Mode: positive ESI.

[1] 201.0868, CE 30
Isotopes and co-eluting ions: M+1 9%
72.0807[6.4] "C4H10N+"
84.0443[81.4] "C4H6NO+"
84.0808[3.2]
86.0963[9.4] "C5H12N+"
90.0549[100.0] "C3H8NO2+"
155.0814[24.0] "C7H11N2O2+ (CH2O2 lost)"
173.1286[4.6]
201.0868[16.0] "precursor"
Annotation: Level 3: related to the [M+H]+ ion of Pyroglutamylvaline, CC(C)C(NC(=O)C1CCC(=O)N1)C(=O)O, with -C2H4 (-28.0313 Da). Ion C8H13N2O4+, neutral C8H12N2O4. The scaffold is a hypothesis. Observed at 69 s.

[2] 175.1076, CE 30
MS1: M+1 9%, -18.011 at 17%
60.0556[19.1]
70.0651[18.9] "C4H8N+"
72.0808[93.9] "C4H10N+"
113.9636[3.3]
116.0705[18.4] "C5H10NO2+ (C2H5NO lost)"
118.0862[91.2] "C5H12NO2+ (C2H3NO lost)"
129.1021[100.0] "C6H13N2O+ (CH2O2 lost)"
130.0968[7.5]
158.0922[7.3]
Annotation: Level 2: Gly-Val | C7H14N2O3 | [M+H]+ | CC(C)C(NC(=O)CN)C(=O)O Ambiguous: CC(CC(N)=O)NC(C)C(=O)O fits too. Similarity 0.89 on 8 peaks. Observed at 70 s.

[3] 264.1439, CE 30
70.0651[17.2] "C4H8N+"
72.0808[29.4] "C4H10N+"
74.0604[3.2]
84.0808[6.1] "C5H10N+"
86.0964[25.5] "C5H12N+"
87.0998[7.0]
127.0863[5.3]
129.1022[50.3]
131.0577[8.5]
132.1021[4.5] "C6H14NO2+"
147.1126[3.5]
155.0813[3.1]
157.0982[3.5]
182.1183[14.7] "C10H16NO2+ (CH6O4 lost)"
200.1281[100.0] "C10H18NO3+ (CH2O2 + H2O lost)"
210.1120[5.2] "C11H16NO3+ (3 H2O lost)"
218.1388[27.9] "C10H20NO4+ (CH2O2 lost)"
226.1552[3.7]
228.1228[65.7] "C11H18NO4+ (2 H2O lost)"
244.1652[11.9]
246.1335[57.0] "C11H20NO5+ (H2O lost)"
Annotation: C11H22NO6+; most likely C11H21NO6 as [M+H]+. No structure assigned. (p = 0.93). Observed at 70 s.
Ranked candidates for C11H21NO6 [M+H]+: CC(C)CC(NCC(=O)C(O)C(O)CO)C(=O)O (0.42) | CC(C)CC(NCC1(O)OCC(O)C1O)C(=O)O (in silico) (0.06) | CCC(C)C(NCC(=O)C(O)C(O)CO)C(=O)O (0.04) | none of these (0.48)

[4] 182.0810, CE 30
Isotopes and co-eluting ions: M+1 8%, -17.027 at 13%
97.9686[3.7]
119.0492[10.1] "C8H7O+ (CH5NO2 lost)"
123.0441[27.4] "C7H7O2+ (C2H5NO lost)"
136.0757[100.0] "C8H10NO+ (CH2O2 lost)"
147.0440[16.3] "C9H7O2+ (H2O + NH3 lost)"
165.0547[51.1] "C9H9O3+ (NH3 lost)"
182.0803[8.1] "precursor"
Annotation: Level 2: Tyrosine | C9H11NO3 | [M+H]+ | NC(Cc1ccc(O)cc1)C(=O)O. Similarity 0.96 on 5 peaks. Observed at 70 s.

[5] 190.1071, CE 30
69.0700[3.3]
76.0394[7.6] "C2H6NO2+"
98.0964[9.4] "C6H12N+ (C2H4O4 lost)"
144.1019[100.0] "C7H14NO2+ (CH2O2 lost)"
190.1077[3.4] "precursor"
Annotation: The ion is C8H16NO4+. (p = 1.00). Observed at 70 s.

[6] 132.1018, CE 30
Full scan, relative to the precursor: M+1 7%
86.0964[100.0] "C5H12N+ (CH2O2 lost)"
87.0997[22.7]
88.0967[4.6]
88.1030[28.5]
Annotation: C6H14NO2+; most likely C6H13NO2 as [M+H]+. No structure assigned. (p = 0.99). Observed at 71 s.
Ranked candidates for C6H13NO2 [M+H]+: Leucine, CC(C)CC(N)C(=O)O (0.18) | Isoleucine, CCC(C)C(N)C(=O)O (0.04) | none of these (0.78)

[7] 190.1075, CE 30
69.0698[4.6] "C5H9+"
76.0393[8.8] "C2H6NO2+"
98.0964[8.4] "C6H12N+ (C2H4O4 lost)"
144.1018[100.0] "C7H14NO2+ (CH2O2 lost)"
190.1083[4.0] "precursor"
Annotation: The ion is C8H16NO4+. (p = 1.00). Observed at 71 s.

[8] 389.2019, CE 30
70.0651[4.1] "C4H8N+"
84.0444[7.0] "C4H6NO+"
84.0808[9.3] "C5H10N+"
86.0964[69.5] "C5H12N+"
101.0710[6.9] "C4H9N2O+"
102.0549[8.3] "C4H8NO2+"
129.1020[10.8] "C6H13N2O+"
130.0498[50.8] "C5H8NO3+"
132.1015[4.6] "C6H14NO2+"
147.0763[100.0] "C5H11N2O3+"
197.1280[3.5]
215.1389[44.5] "C10H19N2O3+"
223.0710[5.4]
240.0976[8.9] "C10H14N3O4+"
241.0820[19.6] "C10H13N2O5+"
243.1338[13.6] "C11H19N2O4+"
258.1083[35.0] "C10H16N3O5+"
276.1196[5.6] "C10H18N3O6+"
Annotation: C16H29N4O7+; most likely C16H28N4O7 as [M+H]+. No structure assigned. (p = 0.99). Observed at 71 s.
Ranked candidates for C16H28N4O7 [M+H]+: Leu-Glu-Gln, CC(C)CC(N)C(=O)NC(CCC(=O)O)C(=O)NC(CCC(N)=O)C(=O)O (0.09) | Ile-Glu-Gln, CCC(C)C(N)C(=O)NC(CCC(=O)O)C(=O)NC(CCC(N)=O)C(=O)O (0.06) | none of these (0.85)

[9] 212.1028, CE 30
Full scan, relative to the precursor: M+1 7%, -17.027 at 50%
97.0284[3.3]
125.0708[9.5] "C6H9N2O+ (C3H5NO2 lost)"
153.0656[7.6] "C7H9N2O2+ (C2H5NO lost)"
184.1084[3.4]
195.0763[100.0] "C9H11N2O3+ (NH3 lost)"
212.1035[35.9] "precursor"
Annotation: The ion is C9H14N3O3+. (p = 1.00). Observed at 72 s.

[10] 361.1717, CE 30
70.0650[3.2]
72.0808[100.0] "C4H10N+"
84.0807[10.6] "C5H10N+"
86.0964[15.5] "C5H12N+"
102.0549[4.0]
129.1022[34.3] "C6H13N2O+"
130.0504[3.5]
133.0608[3.7]
141.0658[15.7] "C6H9N2O2+"
148.0605[4.9] "C5H10NO4+"
157.0966[6.1] "C7H13N2O2+"
159.0763[38.6] "C6H11N2O3+"
170.0448[5.6] "C7H8NO4+"
175.1076[45.6] "C7H15N2O3+"
183.1129[7.0] "C9H15N2O2+"
187.0712[52.8] "C7H11N2O4+"
201.1232[11.3] "C9H17N2O3+"
205.0819[13.7] "C7H13N2O5+"
211.1082[3.6]
226.1120[3.2]
Annotation: C14H25N4O7+; most likely C14H24N4O7 as [M+H]+. No structure assigned. (p = 0.92). Observed at 72 s.

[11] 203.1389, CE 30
86.0964[100.0] "C5H12N+"
129.1024[3.2]
Annotation: The ion is C9H19N2O3+. Likely class: Carboxylic acids and derivatives. (p = 1.00). Observed at 72 s.

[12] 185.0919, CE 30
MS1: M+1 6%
44.0495[5.4] "C2H6N+"
60.0444[5.9] "C2H6NO+"
70.0651[28.4] "C4H8N+"
86.0601[9.7] "C4H8NO+ (C4H5NO2 lost)"
86.0964[3.9] "C5H12N+ (C3HNO3 lost)"
98.0601[1.4] "C5H8NO+ (C3H5NO2 lost)"
99.9690[1.0]
111.0915[2.5] "C6H11N2+ (C2H2O3 lost)"
114.0550[7.4] "C5H8NO2+ (C3H5NO lost)"
116.9720[1.1]
117.9797[9.1]
125.0708[2.9] "C6H9N2O+ (C2H4O2 lost)"
137.0708[2.4] "C7H9N2O+ (CH4O2 lost)"
139.0867[6.8] "C7H11N2O+ (CH2O2 lost)"
143.9588[2.1]
157.0972[15.5] "C7H13N2O2+ (CO lost)"
167.0816[5.9] "C8H11N2O2+ (H2O lost)"
168.0652[1.2] "C8H10NO3+ (NH3 lost)"
185.0920[100.0] "precursor"
Annotation: C8H13N2O3+; most likely C8H12N2O3 as [M+H]+. No structure assigned. (p = 0.71). Observed at 72 s.
Ranked candidates for C8H12N2O3 [M+H]+: S,R,R-cyclo(Ala, OHPro), CC1N=C(O)C2CC(O)CN2C1=O (0.26) | O=C1NC(CO)C(=O)N2CCCC12 (0.06) | none of these (0.68)

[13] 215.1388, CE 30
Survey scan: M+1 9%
70.0651[100.0] "C4H8N+ pyrrolinium (proline/pyrrolidine immonium)"
72.0808[6.0] "C4H10N+ valine immonium"
169.1333[3.1] "C9H17N2O+ (CH2O2 lost)"
215.1389[27.0] "precursor"
Annotation: Neutral formula C10H18N2O3 ([M+H]+); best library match H-Pro-Val-OH, SMILES CC(C)C(NC(=O)C1CCCN1)C(=O)O. May be an in-source fragment of scan 8. Observed at 73 s.

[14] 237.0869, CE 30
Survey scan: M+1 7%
70.0651[3.2]
74.0236[4.7] "C2H4NO2+"
86.0964[5.7]
129.1022[3.4]
146.0600[100.0] "C9H8NO+ (C2H5NO3 lost)"
Annotation: The ion is C11H13N2O4+. (p = 0.99). Observed at 73 s.
Ranked candidates for C11H12N2O4 [M+H]+: 3-(3-hydroxy-2-oxo-2,3-dihydro-1H-indol-3-yl)-alanine, NC(CC1(O)C(=O)Nc2ccccc21)C(=O)O (0.34) | O=C(O)C(Cc1c[nH]c2ccc(O)cc12)NO (0.06) | Formylkynurenine, NC(CC(=O)c1ccccc1NC=O)C(=O)O (0.04) | none of these (0.56)

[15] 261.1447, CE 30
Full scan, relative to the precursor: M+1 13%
70.0652[3.1] "C4H8N+"
84.0807[4.9] "C5H10N+"
86.0964[100.0] "C5H12N+"
129.1021[3.0] "C6H13N2O+"
148.0603[14.8] "C5H10NO4+"
Annotation: Level 2: Leu-Glu | C11H20N2O5 | [M+H]+ | CC(C)CC(N)C(=O)NC(CCC(=O)O)C(=O)O A positional isomer or stereoisomer could give the same spectrum. Observed at 73 s.

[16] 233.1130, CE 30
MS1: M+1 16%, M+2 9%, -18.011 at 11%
70.0287[34.6] "C3H4NO+"
70.0650[3.6]
72.0808[100.0] "C4H10N+"
73.0840[5.0]
74.0236[15.8] "C2H4NO2+"
86.0964[25.5] "C5H12N+"
87.0555[3.5]
88.0393[9.9] "C3H6NO2+"
118.0862[64.5] "C5H12NO2+"
119.0896[6.1]
129.1019[4.0]
141.1022[16.8] "C7H13N2O+ (C2H4O4 lost)"
169.0966[4.1] "C8H13N2O2+ (CH2O2 + H2O lost)"
170.0815[5.1] "C8H12NO3+ (CH5NO2 lost)"
176.1106[3.7]
185.9610[4.0]
187.1075[98.3] "C8H15N2O3+ (CH2O2 lost)"
188.1283[5.2]
233.1134[14.6] "precursor"
Annotation: C9H17N2O5+; most likely C9H16N2O5 as [M+H]+. No structure assigned. (p = 0.98). Observed at 73 s.
Ranked candidates for C9H16N2O5 [M+H]+: CC(C)C(NC(=O)CC(N)C(=O)O)C(=O)O (0.46) | Aspartyl-Valine, CC(C)C(NC(=O)C(N)CC(=O)O)C(=O)O (0.17) | none of these (0.37)

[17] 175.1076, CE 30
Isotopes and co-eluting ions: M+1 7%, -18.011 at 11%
60.0556[20.9]
70.0651[19.1] "C4H8N+"
72.0808[90.2] "C4H10N+"
86.0964[3.4] "C5H12N+ (C2H3NO3 lost)"
116.0706[22.8] "C5H10NO2+ (C2H5NO lost)"
118.0862[92.5] "C5H12NO2+ (C2H3NO lost)"
129.1021[100.0] "C6H13N2O+ (CH2O2 lost)"
130.0967[7.1]
133.9271[4.6]
158.0926[8.3]
Annotation: Level 2: Gly-Val | C7H14N2O3 | [M+H]+ | CC(C)C(NC(=O)CN)C(=O)O The isomer CC(CC(N)=O)NC(C)C(=O)O fits about as well. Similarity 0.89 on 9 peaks. Observed at 74 s.

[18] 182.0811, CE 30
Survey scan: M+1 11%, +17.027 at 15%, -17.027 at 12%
97.9688[11.8]
113.9635[8.1]
119.0491[11.4] "C8H7O+ (CH5NO2 lost)"
123.0440[28.4] "C7H7O2+ (C2H5NO lost)"
136.0756[100.0] "C8H10NO+ (CH2O2 lost)"
141.9584[8.7]
147.0439[18.0] "C9H7O2+ (H2O + NH3 lost)"
165.0546[57.0] "C9H9O3+ (NH3 lost)"
182.0806[7.9] "precursor"
Annotation: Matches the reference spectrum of Tyrosine. Formula C9H11NO3, ion [M+H]+, structure NC(Cc1ccc(O)cc1)C(=O)O. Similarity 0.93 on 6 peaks. Observed at 75 s.

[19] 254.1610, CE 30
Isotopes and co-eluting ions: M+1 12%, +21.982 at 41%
194.1286[11.6] "C10H16N3O+ (CH4N2O lost)"
195.1126[74.3] "C10H15N2O2+ (CH5N3 lost)"
211.0166[3.1]
237.1345[6.8] "C11H17N4O2+ (NH3 lost)"
254.1610[100.0] "precursor"
Annotation: The ion is C11H20N5O2+. Likely class: Carboxylic acids and derivatives. (p = 1.00). Observed at 76 s.

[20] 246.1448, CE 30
62.0600[20.7] "C2H8NO+"
72.0808[63.3] "C4H10N+"
73.0284[21.9] "C3H5O2+"
84.0808[12.0] "C5H10N+"
86.0964[25.9] "C5H12N+"
88.0393[4.5] "C3H6NO2+"
101.0709[88.0] "C4H9N2O+"
102.0913[100.0] "C5H12NO+"
103.0758[4.2]
118.0862[55.3] "C5H12NO2+"
123.1166[8.1] "C9H15+"
129.0658[41.3] "C5H9N2O2+"
129.0909[4.8] "C7H13O2+"
129.1020[32.3] "C6H13N2O+"
131.0576[8.2]
143.1176[7.9] "C7H15N2O+"
157.0966[5.0] "C7H13N2O2+ (C3H7NO2 lost)"
175.1053[5.8]
182.1171[7.9]
189.1230[9.6] "C8H17N2O3+ (C2H3NO lost)"
200.1279[31.9]
228.1227[26.0]
Annotation: C10H20N3O4+; most likely C10H19N3O4 as [M+H]+. No structure assigned. (p = 0.99). Observed at 76 s.
Ranked candidates for C10H19N3O4 [M+H]+: Gly-Ala-Val, CC(NC(=O)CN)C(=O)NC(C(=O)O)C(C)C (0.10) | none of these (0.90)

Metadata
Organism or sample type: Lacticaseibacillus casei
Acquired on: Thermo Orbitrap Exploris 120
Sample: dose: 1.5 mM; medium: MRS; treatment: hydrogen peroxide oxidative stress; time: 2 hours; genotype: evolved strain; material: bacterial cells; method: positive ion mode, reversed phase
Study: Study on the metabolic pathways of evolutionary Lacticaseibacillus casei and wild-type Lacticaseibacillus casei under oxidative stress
